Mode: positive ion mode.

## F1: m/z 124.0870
83.0601; I=10.2 <C4H7N2+ (C2H3N lost)>
94.0417; I=3.4
96.0809; I=5.4
124.0861; I=100.0 <C6H10N3+ precursor>
Composition C6H10N3+; not identified further. (p = 1.00). RT = 474 s

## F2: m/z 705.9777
391.1872; I=4.3
542.8261; I=5.3
562.0204; I=4.9
563.6114; I=5.3
602.0091; I=5.4
603.0166; I=5.1
643.5496; I=7.3
644.0068; I=100.0 <C19H22FKO19S+•>
645.0068; I=15.9 <C18H21FKNO19S+•>
705.9854; I=28.1 <C19H22FKNO20S2+ precursor>
Ion C19H22FKNO20S2+; neutral C19H22FNO20S2, RDBE 9; structure open. RT = 89 s

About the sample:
Instrument: maXis
Study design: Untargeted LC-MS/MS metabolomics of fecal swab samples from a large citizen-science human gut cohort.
Run details: run type: blank
Study: AmericanGut3K dataset
